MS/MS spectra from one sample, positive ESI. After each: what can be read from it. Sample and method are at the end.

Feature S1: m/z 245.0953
strong (>30%): 125.070 [C6H9N2O+]
medium (5-30%): 153.101 [C8H13N2O+ loss of C2H4O2S] 181.096 [C9H13N2O2+ loss of CH4OS]
weak (<5%): 120.079
Annotation: Ion C10H17N2O3S+, likely [M+H]+ of C10H16N2O3S; structure open. Confidence 0.99. Elutes at 2.5 min.
Possible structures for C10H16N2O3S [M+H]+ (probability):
0.14 Cyclo(L-Pro-OMet), C[S+]([O-])CCC1NC(=O)C2CCCN2C1=O
0.86 something else

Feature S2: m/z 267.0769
strong (>30%): 107.049 [C7H7O+] 110.094 [C5H13NNa+] 119.032 119.046 [C6H8NaO+] 120.953 134.044 138.075 154.071 176.047 181.092
Annotation: Ion C10H16N2NaO3S+, likely [M+Na]+ of C10H16N2O3S; structure open. Another ion of the same compound would help confirm this. Confidence 0.91. Elutes at 2.6 min.

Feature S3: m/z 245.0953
strong (>30%): 125.071 [C6H9N2O+]
medium (5-30%): 120.079 [C8H10N+] 153.101 [C8H13N2O+ loss of C2H4O2S] 181.096 [C9H13N2O2+ loss of CH4OS]
weak (<5%): 103.052 154.074
Annotation: Ion C10H17N2O3S+, likely [M+H]+ of C10H16N2O3S; structure open. Confidence 0.99. Elutes at 3.2 min.
Possible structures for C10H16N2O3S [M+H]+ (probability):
0.14 Cyclo(L-Pro-OMet), C[S+]([O-])CCC1NC(=O)C2CCCN2C1=O
0.86 something else

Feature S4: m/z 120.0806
strong (>30%): 102.046 103.054 [C8H7+ loss of NH3] 104.049 [C7H6N+ loss of CH4] 118.065
medium (5-30%): 101.038 117.055
weak (<5%): 107.895
Annotation: Composition C8H10N+; not identified further. Confidence 1.00. Elutes at 3.6 min.

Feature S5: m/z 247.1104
strong (>30%): 101.070 [C4H9N2O+] 127.085 [C6H11N2O+] 138.088 155.117 [C8H15N2O+ loss of C2H4O2S] 183.112 [C9H15N2O2+ loss of CH4OS]
medium (5-30%): 108.065 [C3H10NO3+] 109.076 [C6H9N2+] 110.058 110.096 [C7H12N+] 120.078
Annotation: Ion C10H19N2O3S+, likely [M+H]+ of C10H18N2O3S; structure open. Likely class: Carboxylic acids and derivatives. Confidence 0.91. Elutes at 3.8 min.

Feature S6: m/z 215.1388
strong (>30%): 110.085 111.054 [C5H7N2O+] 126.079
medium (5-30%): 106.065 [C7H8N+] 108.079 [C7H10N+] 109.074 [C6H9N2+] 113.035 [C4H5N2O2+] 113.070 [C5H9N2O+] 114.040 153.101 [C8H13N2O+ loss of C2H6O2]
Annotation: Ion C10H19N2O3+, likely [M+H]+ of C10H18N2O3; structure open. Confidence 0.92. Elutes at 4.1 min.

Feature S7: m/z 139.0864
strong (>30%): 107.060 [C6H7N2+ loss of CH4O] 108.068
medium (5-30%): 109.076 [C6H9N2+ loss of CH2O] 121.076 [C7H9N2+ loss of H2O]
weak (<5%): 105.044 [C6H5N2+ loss of CH6O] 106.053 119.059
Annotation: Ion C7H11N2O+, likely [M+H]+ of C7H10N2O; structure open. Confidence 0.98. Elutes at 4.3 min.
Possible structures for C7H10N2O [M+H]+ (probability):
0.09 2-(3-methylpyrazin-2-yl)ethanol, Cc1nccnc1CCO
0.04 4-(1H-imidazol-5-yl)but-3-en-1-ol, OCCC=Cc1cnc[nH]1
0.04 2-pyrazin-2-ylpropan-1-ol, CC(CO)c1cnccn1
0.83 something else

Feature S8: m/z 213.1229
strong (>30%): 107.074 113.032 114.054 [C5H8NO2+ loss of C5H9NO] 122.096 [C8H12N+ loss of C2H5NO3] 126.042 151.049 [C7H7N2O2+ loss of C3H10O] 153.063 169.061 [C7H9N2O3+ loss of C3H8] 170.067
medium (5-30%): 121.075 [C7H9N2+ loss of C3H8O3]
Annotation: Ion C10H17N2O3+, likely [M+H]+ of C10H16N2O3; structure open. Likely class: Carboxylic acids and derivatives. Confidence 0.96. Elutes at 4.7 min.

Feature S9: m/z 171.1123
strong (>30%): 113.034 [C4H5N2O2+ loss of C4H10]
medium (5-30%): 100.076 [C5H10NO+ loss of C3H5NO] 108.079 [C7H10N+ loss of CH5NO2] 109.077 [C6H9N2+ loss of C2H6O2] 126.094
weak (<5%): 114.042
Annotation: Ion C8H15N2O2+, likely [M+H]+ of C8H14N2O2; structure open. Confidence 0.93. Elutes at 4.8 min.
Possible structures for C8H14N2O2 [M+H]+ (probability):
0.10 3-methoxy-5-propan-2-yl-2,5-dihydro-1H-pyrazin-6-one, COC1=NC(C(C)C)C(=O)NC1
0.09 2-methyl-5-propan-2-yl-2,5-dihydropyrazine-3,6-diol, CC1N=C(O)C(C(C)C)N=C1O
0.81 something else

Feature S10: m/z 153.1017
strong (>30%): 121.076 [C7H9N2+ loss of CH4O] 122.083
medium (5-30%): 104.049 [C7H6N+ loss of CH7NO] 107.060 [C6H7N2+ loss of C2H6O] 108.068 109.075 [C6H9N2+ loss of C2H4O] 120.067 123.091 [C7H11N2+ loss of CH2O] 133.077 135.091 [C8H11N2+ loss of H2O]
Annotation: Ion C8H13N2O+, likely [M+H]+ of C8H12N2O; structure open. Confidence 0.97. Elutes at 5.2 min.
Possible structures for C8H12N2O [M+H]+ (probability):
0.13 2-(3,6-dimethylpyrazin-2-yl)ethanol, Cc1cnc(C)c(CCO)n1
0.04 Cc1cnc(CCO)c(C)n1 (in silico)
0.83 something else

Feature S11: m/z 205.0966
strong (>30%): 115.054 [C9H7+ loss of C2H6N2O2] 117.057 118.065 [C8H8N+ from *c1c[nH]c2ccccc12] 142.064 [C10H8N+ loss of CH5NO2] 143.072
medium (5-30%): 103.054 [C8H7+] 116.059 130.064 [C9H8N+ indolylmethyl (quinolinium)] 132.080 [C9H10N+ from *Cc1c[nH]c2ccccc12] 144.081 [C10H10N+ loss of CH3NO2]
Annotation: C11H12N2O2, seen as [M+H]+. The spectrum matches Tryptophan, NC(Cc1c[nH]c2ccccc12)C(=O)O (MSI level 2). Compound class: Indoles and derivatives. Elutes at 5.7 min.

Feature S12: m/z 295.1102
strong (>30%): 103.054 [C8H7+] 107.049 [C7H7O+] 120.080 [C8H10N+] 128.050 [C9H6N+] 130.064 [C9H8N+] 131.048 [C9H7O+] 147.091 [C9H11N2+] 175.086 [C10H11N2O+] 186.090 [C12H12NO+]
medium (5-30%): 146.059 [C9H8NO+]
Annotation: Ion C14H19N2O3S+, likely [M+H]+ of C14H18N2O3S; structure open. Likely class: Carboxylic acids and derivatives. Confidence 0.99. Elutes at 6.1 min.

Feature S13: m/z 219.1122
strong (>30%): 103.054 [C8H7+] 113.034 [C4H5N2O2+] 120.081 [C8H10N+ loss of C4H5NO2]
medium (5-30%): 105.069 [C8H9+] 117.057 118.065 [C8H8N+] 128.060 129.069 [C10H9+ loss of C2H6N2O2]
weak (<5%): 130.065 [C9H8N+ loss of C3H7NO2] 131.072
Annotation: Ion C12H15N2O2+, likely [M+H]+ of C12H14N2O2; structure open. Likely class: Carboxylic acids and derivatives. Confidence 0.99. Elutes at 6.7 min.
Possible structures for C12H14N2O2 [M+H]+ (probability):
0.15 Cyclo(L-Phe-Ala), CC1NC(=O)C(Cc2ccccc2)NC1=O
0.85 something else

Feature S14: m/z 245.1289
strong (>30%): 103.054 [C8H7+] 120.081 [C8H10N+] 153.065 [C7H9N2O2+ loss of C7H8] 154.073
medium (5-30%): 105.069 [C8H9+] 112.026 125.070 [C6H9N2O+] 126.078 137.070 [C7H9N2O+] 172.111 [C12H14N+ loss of C2H3NO2]
Annotation: Composition C14H17N2O2+; not identified further. Likely class: Carboxylic acids and derivatives. Confidence 1.00. Elutes at 7.6 min.

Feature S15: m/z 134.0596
strong (>30%): 104.049 [C7H6N+ loss of CH2O] 105.033 [C7H5O+ loss of CH3N] 106.065 [C7H8N+ loss of CO] 117.057
medium (5-30%): 105.056 116.048 [C8H6N+ loss of H2O]
weak (<5%): 108.044 134.060 [precursor]
Annotation: Composition C8H8NO+; not identified further. Confidence 0.92. Elutes at 7.7 min.

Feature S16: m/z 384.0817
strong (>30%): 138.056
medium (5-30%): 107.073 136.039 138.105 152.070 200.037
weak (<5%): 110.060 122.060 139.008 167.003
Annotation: C16H15F2N3O4S, seen as [M+H]+. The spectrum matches Pantoprazole, COc1ccnc(CS(=O)c2nc3ccc(OC(F)F)cc3[nH]2)c1OC (MSI level 2). Compound class: Organoheterocyclic compounds / Benzimidazoles. Elutes at 9.1 min.

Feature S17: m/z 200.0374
strong (>30%): 110.006 [C5H4NS+ loss of C3H6O3] 138.000 [C6H4NOS+ loss of C2H6O2]
medium (5-30%): 108.998 110.060 [C6H8NO+ loss of C2H2O2S] 111.013 123.031 124.039 [C6H6NO2+ loss of C2H4OS] 136.039 [C7H6NO2+ loss of CH4OS] 139.008 168.011 [C7H6NO2S+ loss of CH4O]
Annotation: Ion C8H10NO3S+, likely [M+H]+ of C8H9NO3S; structure open. Confidence 0.84. Elutes at 9.1 min.

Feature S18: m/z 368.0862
strong (>30%): 122.060 138.054 184.042
medium (5-30%): 136.039 137.047 151.008 152.070 154.032 185.052 320.083 [C15H12F2N3O3+ loss of CH4S]
Annotation: [M+H]+ of C16H15F2N3O3S: Pantoprazole sulfide, COc1ccnc(CSc2nc3ccc(OC(F)F)cc3[nH]2)c1OC, or an isomer much like it. Likely class: Benzimidazoles. Confidence 0.98. Elutes at 9.7 min.
Possible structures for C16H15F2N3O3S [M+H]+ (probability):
0.44 Pantoprazole sulfide, COc1ccnc(CSc2nc3ccc(OC(F)F)cc3[nH]2)c1OC
0.56 something else

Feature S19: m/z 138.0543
strong (>30%): 108.044 [C6H6NO+ loss of CH2O] 109.052 110.060 [C6H8NO+ loss of CO]
medium (5-30%): 136.038
Annotation: Composition C7H8NO2+; not identified further. Confidence 0.99. Elutes at 9.8 min.

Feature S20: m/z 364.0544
strong (>30%): 260.062 270.032 280.070 288.056 [C14H8F2N3O2+ loss of C2H4OS] 289.064 292.032 302.071 [C15H10F2N3O2+ loss of CH2OS] 316.052 [C15H8F2N3O3+ loss of CH4S] 320.028 [C14H8F2N3O2S+ loss of C2H4O] 332.027 [C15H8F2N3O2S+ loss of CH4O]
Annotation: Best ion formula, uncertain: C16H12F2N3O3S+. Confidence 0.77. Elutes at 10.3 min.

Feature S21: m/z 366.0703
strong (>30%): 122.059 [C7H8NO+] 152.070
medium (5-30%): 216.014 289.063 [C14H13N2O3S+ loss of C2HF2N] 293.072 [C14H11F2N2O3+ loss of C2H3NS] 306.063 318.070 334.047 [C15H10F2N3O2S+ loss of CH4O] 334.094 336.023 [C14H8F2N3O3S+ loss of C2H6]
Annotation: Composition C16H14F2N3O3S+; not identified further. Likely class: Benzimidazoles. Confidence 0.95. Elutes at 10.5 min.

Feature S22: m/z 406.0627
strong (>30%): 118.918 [KO3S+] 129.065 [C5H9N2O2+] 131.048 140.072 [C4H11FNO3+] 146.058 146.075 146.096 156.083 [C8H14NS+] 168.075 [C7H10N3O2+] 334.873
Annotation: Formula C16H18FN3O4S ([M+K]+), rings plus double bonds: 9. No structure assigned. Elutes at 11.2 min.

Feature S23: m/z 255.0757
strong (>30%): 154.064 [C11H8N+] 181.075 [C12H9N2+ loss of C2H2O3]
medium (5-30%): 127.054 [C10H7+] 128.049 [C9H6N+] 153.056 182.058 209.070 [C13H9N2O+ loss of CH2O2]
weak (<5%): 140.048 [C10H6N+] 179.060 [C12H7N2+ loss of C2H4O3] 180.068
Annotation: Level 3: related to the [M+H]+ ion of methyl 1-oxo-4-(1H-pyrrol-2-yl)-2H-isoquinoline-3-carboxylate, COC(=O)c1[nH]c(=O)c2ccccc2c1-c1ccc[nH]1, with -CH2 (-14.0157 Da). 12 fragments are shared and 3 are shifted. Likely C14H10N2O3, observed as [M+H]+. Most simply one CH2 fewer (demethylated form or lower homolog), position undetermined. The scaffold is a hypothesis. Elutes at 11.3 min.

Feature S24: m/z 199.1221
strong (>30%): 107.060 [C6H7N2+ loss of C7H8] 121.075 [C7H9N2+ loss of C6H6] 122.083 127.054 [C10H7+ loss of C3H8N2] 128.062 183.090 [C12H11N2+ loss of CH4]
medium (5-30%): 115.053 [C9H7+ loss of C4H8N2] 129.068 [C10H9+ loss of C3H6N2] 143.069 156.080 [C11H10N+ loss of C2H5N]
Annotation: Ion C13H15N2+, likely [M+H]+ of C13H14N2; structure open. Confidence 0.96. Elutes at 11.8 min.

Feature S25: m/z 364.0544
strong (>30%): 165.993 260.062 270.034 288.057 289.065 298.026 302.070 [C15H10F2N3O2+ loss of CH2OS] 304.050 [C14H8F2N3O3+ loss of C2H4S] 320.027 [C14H8F2N3O2S+ loss of C2H4O] 348.023 [C15H8F2N3O3S+ loss of CH4]
Annotation: Best ion formula, uncertain: C16H12F2N3O3S+. Confidence 0.77. Elutes at 12.0 min.

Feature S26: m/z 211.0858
strong (>30%): 115.054 [C9H7+ loss of C4H4N2O] 140.049 [C10H6N+ loss of C3H5NO] 167.060 [C11H7N2+ loss of C2H4O] 169.075 [C11H9N2+ loss of C2H2O] 193.075 [C13H9N2+ loss of H2O]
medium (5-30%): 139.054 [C11H7+ loss of C2H4N2O] 142.064 [C10H8N+ loss of C3H3NO] 166.064 [C12H8N+ loss of CH3NO] 168.067 192.067
Annotation: Ion C13H11N2O+, likely [M+H]+ of C13H10N2O; structure open. Confidence 0.89. Elutes at 12.4 min.

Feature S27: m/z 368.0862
strong (>30%): 122.059 138.054 [C7H8NO2+] 152.070 184.041
medium (5-30%): 136.037 [C7H6NO2+] 137.047 150.054 [C8H8NO2+] 151.006 154.031 185.049 [C11H6FN2+]
Annotation: [M+H]+ of C16H15F2N3O3S: Pantoprazole sulfide, COc1ccnc(CSc2nc3ccc(OC(F)F)cc3[nH]2)c1OC, or an isomer much like it. Likely class: Benzimidazoles. Confidence 0.97. Elutes at 12.5 min.
Possible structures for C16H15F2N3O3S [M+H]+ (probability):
0.43 Pantoprazole sulfide, COc1ccnc(CSc2nc3ccc(OC(F)F)cc3[nH]2)c1OC
0.57 something else

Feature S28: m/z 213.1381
strong (>30%): 121.076 [C7H9N2+ loss of C7H8] 122.084
medium (5-30%): 107.060 [C6H7N2+]
weak (<5%): 108.994 119.016 120.069 128.063 135.092 167.072 197.104
Annotation: Ion C14H17N2+, likely [M+H]+ of C14H16N2; structure open. Confidence 0.97. Elutes at 13.1 min.
Possible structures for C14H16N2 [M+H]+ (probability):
0.09 3,5-dimethyl-2-(2-phenylethyl)pyrazine, Cc1cnc(CCc2ccccc2)c(C)n1
0.03 2,5-dimethyl-3-(2-phenylethyl)pyrazine, Cc1cnc(C)c(CCc2ccccc2)n1 (in silico)
0.88 something else

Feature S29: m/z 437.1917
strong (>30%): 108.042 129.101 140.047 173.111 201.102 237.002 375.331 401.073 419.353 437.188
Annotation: Unknown. Elutes at 13.3 min.

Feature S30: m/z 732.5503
strong (>30%): 591.529 [C38H71O4+]
medium (5-30%): 109.101 [C8H13+] 111.117 [C8H15+] 121.100 [C9H13+] 123.115 [C9H15+] 135.117 [C10H15+] 151.148 [C11H19+] 195.001 239.235 [C16H31O+] 265.249
Annotation: PE 35:1, C40H78NO8P, [M+H]+; phosphatidylethanolamine by its class-specific fragments. Only the total of carbons and double bonds is known. Elutes at 16.2 min.

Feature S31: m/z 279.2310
strong (>30%): 105.069 [C8H9+] 107.085 [C8H11+] 109.100 [C8H13+] 121.100 [C9H13+] 131.084 [C10H11+]
medium (5-30%): 117.069 [C9H9+] 119.084 [C9H11+] 123.116 [C9H15+] 135.116 [C10H15+] 145.102 [C11H13+]
Annotation: Composition C18H31O2+; not identified further. Confidence 1.00. Elutes at 16.4 min.

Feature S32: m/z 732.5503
strong (>30%): 591.532 [C38H71O4+]
medium (5-30%): 109.100 [C8H13+] 111.117 [C8H15+] 123.116 [C9H15+] 135.116 [C10H15+] 149.133 [C11H17+] 195.003 239.235 [C16H31O+] 279.265 [C19H35O+] 322.310 [C21H40NO+]
Annotation: [M+H]+ of PE 35:1, C40H78NO8P (rule-based lipid annotation). Elutes at 16.6 min.

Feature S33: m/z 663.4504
strong (>30%): 439.200 [C26H32O4P+] 495.263 [C30H40O4P+]
medium (5-30%): 383.139 [C22H24O4P+] 551.326 [C34H48O4P+]
weak (<5%): 327.074 607.382
Annotation: Tris(2,4-di-tert-butylphenyl)phosphate, C42H63O4P, [M+H]+, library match (level 2). SMILES CC(C)(C)c1ccc(OP(=O)(Oc2ccc(C(C)(C)C)cc2C(C)(C)C)Oc2ccc(C(C)(C)C)cc2C(C)(C)C)c(C(C)(C)C)c1. Class: Organic acids and derivatives > Organic phosphoric acids and derivatives. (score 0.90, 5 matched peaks). Elutes at 21.3 min.

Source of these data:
Source given for the study: Environmental
Instrument: Agilent 6545 LC/Q-TOF
Run details: treatment: Pantoprazole; medium: GAM medium
Study: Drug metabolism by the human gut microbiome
